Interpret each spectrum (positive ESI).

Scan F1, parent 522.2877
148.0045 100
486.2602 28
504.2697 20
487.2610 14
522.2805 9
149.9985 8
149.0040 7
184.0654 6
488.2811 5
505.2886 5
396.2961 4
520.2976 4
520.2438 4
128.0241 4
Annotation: Level 3: C26H45NO6S | [M+Na]+ | Taurochenodeoxycholic acid or isomer | CC(CCC(=O)NCCS(=O)(=O)O)C1CCC2C3C(O)CC4CC(O)CCC4(C)C3CCC12C The isomer Taurodeoxycholic acid (CC(CCC(=O)NCCS(=O)(=O)O)C1CCC2C3CCC4CC(O)CCC4(C)C3CC(O)C12C) fits about as well. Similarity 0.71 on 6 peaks. Eluted at 4.1 min.
Peak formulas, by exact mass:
  m/z 149.0040 C6H6NaOS+
  m/z 149.9985 C5H5NNaOS+

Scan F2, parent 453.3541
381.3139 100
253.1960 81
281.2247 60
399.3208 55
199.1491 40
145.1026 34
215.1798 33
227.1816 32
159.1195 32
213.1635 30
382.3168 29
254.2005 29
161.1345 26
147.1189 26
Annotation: [M+H]+ of C27H48O5; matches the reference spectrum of C(CC(C)C1CCC2C3C(O)CC4CC(O)CCC4(C)C3CC(O)C12C)C(O)C(C)CO. Eluted at 5.0 min.
Peak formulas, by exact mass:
  m/z 145.1026 C11H13+
  m/z 147.1189 C11H15+
  m/z 159.1195 C12H15+
  m/z 161.1345 C12H17+
  m/z 199.1491 C15H19+
  m/z 213.1635 C16H21+
  m/z 215.1798 C16H23+
  m/z 227.1816 C17H23+
  m/z 381.3139 C27H41O+ (loss of H8O4)

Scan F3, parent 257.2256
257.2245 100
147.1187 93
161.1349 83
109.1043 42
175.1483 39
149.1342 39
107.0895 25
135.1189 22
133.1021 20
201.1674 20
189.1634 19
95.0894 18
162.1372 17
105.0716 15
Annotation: Ion formula C19H29+; adduct and structure open. Estimated probability 1.00. Eluted at 5.2 min.
Possible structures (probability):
  Androstenol, CC12C=CCC1C1CCC3CC(O)CCC3(C)C1CC2 as [M+H-H2O]+: 0.07
  Androstane-3,17-diol, CC12CCC3C(CCC4CC(O)CCC43C)C1CCC2O as [M+H-2H2O]+: 0.04
  none of these: 0.89
Peak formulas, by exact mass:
  m/z 105.0716 C8H9+ (loss of C11H20)
  m/z 133.1021 C10H13+ (loss of C9H16)
  m/z 135.1189 C10H15+ (loss of C9H14)
  m/z 147.1187 C11H15+ (loss of C8H14)
  m/z 149.1342 C11H17+ (loss of C8H12)
  m/z 161.1349 C12H17+ (loss of C7H12)
  m/z 175.1483 C13H19+ (loss of C6H10)
  m/z 189.1634 C14H21+ (loss of C5H8)
  m/z 257.2245 precursor

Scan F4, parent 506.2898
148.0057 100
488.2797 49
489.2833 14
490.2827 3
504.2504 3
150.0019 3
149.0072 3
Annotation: Ion formula C26H45NNaO5S+; adduct and structure open. Estimated probability 1.00. Eluted at 5.3 min.
Peak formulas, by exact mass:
  m/z 488.2797 C26H43NNaO4S+ (loss of H2O)

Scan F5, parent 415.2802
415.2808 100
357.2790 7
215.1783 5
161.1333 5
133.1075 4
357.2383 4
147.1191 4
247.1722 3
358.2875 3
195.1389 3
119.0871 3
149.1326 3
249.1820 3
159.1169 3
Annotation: Deoxycholic acid, CC(CCC(=O)O)C1CCC2C3CCC4CC(O)CCC4(C)C3CC(O)C12C or a close isomer (C24H40O4, [M+Na]+). Class: Steroids and steroid derivatives. Estimated probability 0.93. Eluted at 5.7 min.
Possible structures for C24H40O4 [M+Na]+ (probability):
  Deoxycholic acid, CC(CCC(=O)O)C1CCC2C3CCC4CC(O)CCC4(C)C3CC(O)C12C: 0.30
  1beta,3alpha-Dihydroxy-5beta-cholan-24-oic Acid, CC(CCC(=O)O)C1CCC2C3CCC4CC(O)CC(O)C4(C)C3CCC12C: 0.09
  CC(CCC(=O)O)C1CCC2C3CCC4CC(O)CCC4(C)C3C(O)CC12C: 0.09
  ChenoDeoxyCholic acid, CC(CCC(=O)O)C1CCC2C3C(O)CC4CC(O)CCC4(C)C3CCC12C: 0.07
  Avideoxycholic acid, CC(CCC(=O)O)C1C(O)CC2C3CCC4CC(O)CCC4(C)C3CCC21C: 0.06
  none of these: 0.39
Peak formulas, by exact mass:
  m/z 119.0871 C9H11+
  m/z 147.1191 C11H15+
  m/z 161.1333 C12H17+
  m/z 195.1389 C12H19O2+
  m/z 247.1722 C16H23O2+ (loss of C8H17NaO2)
  m/z 249.1820 C14H26NaO2+ (loss of C10H14O2)
  m/z 357.2383 C21H34NaO3+ (loss of C3H6O)
  m/z 415.2808 precursor

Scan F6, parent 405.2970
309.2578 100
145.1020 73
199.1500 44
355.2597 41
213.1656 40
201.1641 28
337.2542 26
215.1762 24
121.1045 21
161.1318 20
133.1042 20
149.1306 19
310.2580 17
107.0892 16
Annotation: Tentative: methyl (3alpha)-3-hydroxy-12-oxocholan-24-oate (C25H40O4, [M+H]+), COC(=O)CCC(C)C1CCC2C3CCC4CC(O)CCC4(C)C3CC(=O)C12C, or a close isomer. Eluted at 6.2 min.
Peak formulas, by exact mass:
  m/z 145.1020 C11H13+
  m/z 161.1318 C12H17+
  m/z 199.1500 C15H19+
  m/z 201.1641 C15H21+
  m/z 213.1656 C16H21+ (loss of C9H20O4)
  m/z 309.2578 C23H33+ (loss of C2H8O4)
  m/z 337.2542 C24H33O+ (loss of CH8O3)

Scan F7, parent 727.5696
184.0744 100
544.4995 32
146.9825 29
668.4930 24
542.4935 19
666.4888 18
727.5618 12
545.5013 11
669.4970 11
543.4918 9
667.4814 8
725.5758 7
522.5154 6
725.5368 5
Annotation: Ion formula C39H81N2NaO6P+; adduct and structure open. Estimated probability 0.92. Eluted at 7.4 min.

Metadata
Source given for the study: animalia
MS platform: maXis
Preparation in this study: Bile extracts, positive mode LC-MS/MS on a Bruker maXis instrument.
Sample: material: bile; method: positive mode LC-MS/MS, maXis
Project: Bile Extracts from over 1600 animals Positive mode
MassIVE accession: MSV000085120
